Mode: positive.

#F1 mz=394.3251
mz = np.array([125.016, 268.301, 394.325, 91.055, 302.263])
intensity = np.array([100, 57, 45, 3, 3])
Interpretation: Ion formula C25H45ClN+; adduct and structure open. Confidence 0.99. RT = 9.4 min.
Peaks:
125.016 C7H6Cl+
268.301 C18H38N+
394.325 precursor

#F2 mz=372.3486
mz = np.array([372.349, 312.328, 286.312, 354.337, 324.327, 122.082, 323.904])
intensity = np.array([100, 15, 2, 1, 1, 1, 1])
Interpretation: Ion formula C22H46NO3+; adduct and structure open. Confidence 1.00. RT = 11.9 min.
Possible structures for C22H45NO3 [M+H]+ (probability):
24% N,N-bis(2-hydroxyethyl)octadec-9-en-1-amine oxide, CCCCCCCCC=CCCCCCCCC[N+]([O-])(CCO)CCO
76% not listed
Peaks:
122.082 C4H12NO3+
286.312 C18H40NO+
312.328 C20H42NO+
324.327 C21H42NO+
372.349 precursor

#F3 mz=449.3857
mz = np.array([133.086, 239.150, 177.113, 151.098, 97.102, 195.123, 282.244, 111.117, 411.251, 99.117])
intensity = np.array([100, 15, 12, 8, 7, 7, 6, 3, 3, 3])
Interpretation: Likely formula C25H52O6 ([M+H]+, ion C25H53O6+). Confidence 0.97. RT = 10.2 min.
Possible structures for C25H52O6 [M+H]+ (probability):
47% CCCCCCCCCCCCCCCOCCOCCOCCOCCOCCO
8% CC(C)CCCC(C)CCCC(C)CCOCCOCCOCCOCCOCCO
45% not listed
Peaks:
97.102 C7H13+
151.098 C6H15O4+
195.123 C8H19O5+
239.150 C10H23O6+

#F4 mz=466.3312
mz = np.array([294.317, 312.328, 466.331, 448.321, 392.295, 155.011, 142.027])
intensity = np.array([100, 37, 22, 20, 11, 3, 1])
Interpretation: Likely formula C23H48NO6P ([M+H]+, ion C23H49NO6P+). Confidence 0.98. RT = 10.5 min.
Peaks:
294.317 C20H40N+
312.328 C20H42NO+
392.295 C20H43NO4P+
448.321 C23H47NO5P+
466.331 precursor

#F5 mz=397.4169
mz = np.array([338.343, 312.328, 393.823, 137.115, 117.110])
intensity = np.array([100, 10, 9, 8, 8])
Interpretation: Ion formula C25H53N2O+; adduct and structure open. Confidence 0.98. RT = 11.9 min.
Peaks:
312.328 C20H42NO+
338.343 C22H44NO+

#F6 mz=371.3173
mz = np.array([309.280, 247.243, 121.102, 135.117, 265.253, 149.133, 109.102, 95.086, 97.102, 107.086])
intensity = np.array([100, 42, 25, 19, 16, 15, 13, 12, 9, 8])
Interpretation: Likely formula C22H42O4 ([M+H]+, ion C22H43O4+). Confidence 1.00. RT = 11.2 min.
Possible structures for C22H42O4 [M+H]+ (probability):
48% 2-(2-hydroxyethoxy)ethyl (Z)-octadec-9-enoate, CCCCCCCCC=CCCCCCCCC(=O)OCCOCCO
52% not listed
Peaks:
95.086 C7H11+
97.102 C7H13+
107.086 C8H11+
109.102 C8H13+
121.102 C9H13+
135.117 C10H15+
149.133 C11H17+
265.253 C18H33O+
309.280 C20H37O2+

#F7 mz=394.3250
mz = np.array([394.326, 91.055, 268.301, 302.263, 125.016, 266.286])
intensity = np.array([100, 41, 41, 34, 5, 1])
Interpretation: Likely formula C25H45ClN ([M]+, ion C25H45ClN+). Confidence 0.95. RT = 9.6 min.
Possible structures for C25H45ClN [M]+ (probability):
25% benzyl-(16-chlorohexadecyl)-dimethylazanium, C[N+](C)(CCCCCCCCCCCCCCCCCl)Cc1ccccc1
4% benzyl-(1-chlorohexadecyl)-dimethylazanium, CCCCCCCCCCCCCCCC(Cl)[N+](C)(C)Cc1ccccc1
4% CCCCCCCCCCCCCCC(Cl)C[N+](C)(C)Cc1ccccc1 (in silico)
4% CCCCCCCCCCCCCCCC[N+](C)(CCl)Cc1ccccc1 (in silico)
63% not listed
Peaks:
91.055 C7H7+
125.016 C7H6Cl+
268.301 C18H38N+
302.263 C18H37ClN+
394.326 precursor

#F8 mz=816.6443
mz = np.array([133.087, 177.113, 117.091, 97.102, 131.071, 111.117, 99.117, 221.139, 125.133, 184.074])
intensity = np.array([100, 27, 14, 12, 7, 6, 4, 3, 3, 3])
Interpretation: Likely formula C42H86O13 ([M+NH4]+, ion C42H90NO13+). Confidence 0.93. RT = 11.8 min.
Possible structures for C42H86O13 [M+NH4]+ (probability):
49% CCCCCCCCCCCCCCCCCCOCCOCCOCCOCCOCCOCCOCCOCCOCCOCCOCCOCCO
51% not listed
Peaks:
97.102 C7H13+
111.117 C8H15+
117.091 C6H13O2+
131.071 C6H11O3+
133.087 C6H13O3+
177.113 C8H17O4+

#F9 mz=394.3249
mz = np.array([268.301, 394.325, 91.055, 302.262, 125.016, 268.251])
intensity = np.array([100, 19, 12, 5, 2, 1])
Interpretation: Ion formula C25H45ClN+; adduct and structure open. Confidence 0.95. RT = 9.8 min.
Possible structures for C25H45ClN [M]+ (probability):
30% (2-chlorophenyl)methyl-hexadecyl-dimethylazanium, CCCCCCCCCCCCCCCC[N+](C)(C)Cc1ccccc1Cl
12% (4-chlorophenyl)methyl-hexadecyl-dimethylazanium, CCCCCCCCCCCCCCCC[N+](C)(C)Cc1ccc(Cl)cc1
11% [chloro(phenyl)methyl]-hexadecyl-dimethylazanium, CCCCCCCCCCCCCCCC[N+](C)(C)C(Cl)c1ccccc1
9% benzyl-(1-chlorohexadecyl)-dimethylazanium, CCCCCCCCCCCCCCCC(Cl)[N+](C)(C)Cc1ccccc1
9% (3-chlorophenyl)methyl-hexadecyl-dimethylazanium, CCCCCCCCCCCCCCCC[N+](C)(C)Cc1cccc(Cl)c1
29% not listed
Peaks:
91.055 C7H7+
268.301 C18H38N+
302.262 C18H37ClN+
394.325 precursor

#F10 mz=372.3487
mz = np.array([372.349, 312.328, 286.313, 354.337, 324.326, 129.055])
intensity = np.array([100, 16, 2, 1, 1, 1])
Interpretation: Ion formula C22H46NO3+; adduct and structure open. Confidence 1.00. RT = 12.4 min.
Possible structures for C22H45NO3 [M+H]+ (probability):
24% N,N-bis(2-hydroxyethyl)octadec-9-en-1-amine oxide, CCCCCCCCC=CCCCCCCCC[N+]([O-])(CCO)CCO
76% not listed
Peaks:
286.313 C18H40NO+
312.328 C20H42NO+
372.349 precursor

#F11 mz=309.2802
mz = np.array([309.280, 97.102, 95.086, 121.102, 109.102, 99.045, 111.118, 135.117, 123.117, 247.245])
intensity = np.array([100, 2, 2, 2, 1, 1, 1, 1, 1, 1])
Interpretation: Ion formula C20H37O2+; adduct and structure open. Confidence 1.00. RT = 10.7 min.
Peaks:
95.086 C7H11+
97.102 C7H13+
99.045 C5H7O2+
109.102 C8H13+
111.118 C8H15+
121.102 C9H13+
123.117 C9H15+
135.117 C10H15+
309.280 precursor

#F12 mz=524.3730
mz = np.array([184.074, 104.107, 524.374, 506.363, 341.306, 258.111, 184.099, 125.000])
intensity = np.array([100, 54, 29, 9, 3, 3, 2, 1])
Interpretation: Lipid: LPC 18:0 (C26H54NO7P, [M+H]+). The spectrum gives chain length, not branching or attachment site. RT = 9.4 min.
Peaks:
104.107 C5H14NO+
184.074 C5H15NO4P+
506.363 C26H53NO6P+
524.374 precursor

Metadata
Organism: Homo sapiens
Instrument: LTQ Orbitrap Velos
Time: 48 h
Material: cells
Treatment: GFP plasmid
Strain: HEK293T
Dataset: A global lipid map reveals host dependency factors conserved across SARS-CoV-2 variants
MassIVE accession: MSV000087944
